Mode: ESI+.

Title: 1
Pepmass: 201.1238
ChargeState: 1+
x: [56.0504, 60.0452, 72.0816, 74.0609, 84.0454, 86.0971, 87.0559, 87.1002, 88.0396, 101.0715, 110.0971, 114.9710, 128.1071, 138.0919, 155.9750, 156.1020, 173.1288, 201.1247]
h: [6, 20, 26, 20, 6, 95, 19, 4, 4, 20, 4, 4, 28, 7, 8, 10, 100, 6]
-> Ion formula C9H17N2O3+; adduct and structure open. Likely class: Carboxylic acids and derivatives. It comes off at 118 s.
Peak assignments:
- 201.1247 precursor
- 173.1288 C8H17N2O2+
- 156.1020 C8H14NO2+
- 138.0919 C8H12NO+
- 128.1071 C7H14NO+
- 101.0715 C4H9N2O+
- 87.0559 C3H7N2O+
- 86.0971 C5H12N+
- 84.0454 C4H6NO+
- 74.0609 C3H8NO+
- 72.0816 C4H10N+
- 60.0452 C2H6NO+
- 56.0504 C3H6N+

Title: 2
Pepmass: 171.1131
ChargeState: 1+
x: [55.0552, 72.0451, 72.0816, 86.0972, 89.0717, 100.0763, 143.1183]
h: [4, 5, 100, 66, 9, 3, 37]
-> Ion formula C8H15N2O2+; adduct and structure open. It comes off at 119 s.
Peak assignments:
- 143.1183 C7H15N2O+
- 89.0717 C3H9N2O+
- 86.0972 C5H12N+
- 72.0816 C4H10N+
- 72.0451 C3H6NO+
- 55.0552 C4H7+
Possible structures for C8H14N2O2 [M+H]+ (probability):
- 2-methyl-5-propan-2-yl-2,5-dihydropyrazine-3,6-diol, CC1N=C(O)C(C(C)C)N=C1O (0.22)
- 3-(2-methylpropyl)piperazine-2,5-dione, CC(C)CC1NC(=O)CNC1=O (0.04)
- other (0.74)

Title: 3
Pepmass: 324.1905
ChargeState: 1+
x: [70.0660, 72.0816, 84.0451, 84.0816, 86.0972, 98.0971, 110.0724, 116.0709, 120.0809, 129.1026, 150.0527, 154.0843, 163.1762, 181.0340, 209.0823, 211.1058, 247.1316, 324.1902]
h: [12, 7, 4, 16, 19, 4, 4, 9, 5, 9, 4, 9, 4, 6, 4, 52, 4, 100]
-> Ion C14H27N3NaO4+, likely [M+Na]+ of C14H27N3O4; structure open. It comes off at 120 s.
Peak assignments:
- 324.1902 precursor
- 247.1316 C13H20NaO3+
- 211.1058 C8H16N2NaO3+
- 154.0843 C6H13NNaO2+
- 150.0527 C6H9NNaO2+
- 129.1026 C6H13N2O+
- 120.0809 C8H10N+
- 116.0709 C5H10NO2+
- 110.0724 C5H8N3+
- 98.0971 C6H12N+
- 86.0972 C5H12N+
- 84.0816 C5H10N+
- 84.0451 C4H6NO+
- 72.0816 C4H10N+
- 70.0660 C4H8N+

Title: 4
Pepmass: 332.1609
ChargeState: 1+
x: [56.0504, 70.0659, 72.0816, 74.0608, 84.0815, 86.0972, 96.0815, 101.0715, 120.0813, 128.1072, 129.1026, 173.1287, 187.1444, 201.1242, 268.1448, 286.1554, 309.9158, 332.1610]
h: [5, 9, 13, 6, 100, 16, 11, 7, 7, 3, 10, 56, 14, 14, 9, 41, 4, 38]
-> C17H22N3O4+ fits the precursor and fragments; [M+H]+ of C17H21N3O4. Structure not assigned. It comes off at 121 s.
Peak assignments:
- 332.1610 precursor
- 286.1554 C16H20N3O2+
- 268.1448 C16H18N3O+
- 201.1242 C9H17N2O3+
- 173.1287 C8H17N2O2+
- 129.1026 C6H13N2O+
- 120.0813 C8H10N+
- 101.0715 C4H9N2O+
- 96.0815 C6H10N+
- 86.0972 C5H12N+
- 84.0815 C5H10N+
- 74.0608 C3H8NO+
- 72.0816 C4H10N+
- 70.0659 C4H8N+
- 56.0504 C3H6N+

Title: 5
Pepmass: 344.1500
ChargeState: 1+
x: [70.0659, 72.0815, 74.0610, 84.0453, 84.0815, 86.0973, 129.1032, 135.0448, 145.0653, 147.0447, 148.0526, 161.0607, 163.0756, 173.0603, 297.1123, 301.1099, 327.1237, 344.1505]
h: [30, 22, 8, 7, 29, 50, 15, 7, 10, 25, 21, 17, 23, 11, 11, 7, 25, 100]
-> Best ion formula, uncertain: C19H22NO5+. It comes off at 124 s.
Peak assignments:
- 344.1505 precursor
- 327.1237 C19H19O5+
- 297.1123 C18H17O4+
- 173.0603 C11H9O2+
- 163.0756 C10H11O2+
- 161.0607 C10H9O2+
- 148.0526 C9H8O2+•
- 147.0447 C9H7O2+
- 145.0653 C10H9O+
- 135.0448 C8H7O2+
- 86.0973 C5H12N+
- 84.0815 C5H10N+
- 84.0453 C4H6NO+
- 74.0610 C3H8NO+
- 72.0815 C4H10N+
- 70.0659 C4H8N+

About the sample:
Species: Homo sapiens
MS platform: Q Exactive
Sample metadata: time: visit T2; extract: methanol-water (1:1); material: feces; method: C18 reverse phase, ESI positive, Q Exactive; treatment: anti-inflammatory diet; clinical group: rheumatoid arthritis
Study: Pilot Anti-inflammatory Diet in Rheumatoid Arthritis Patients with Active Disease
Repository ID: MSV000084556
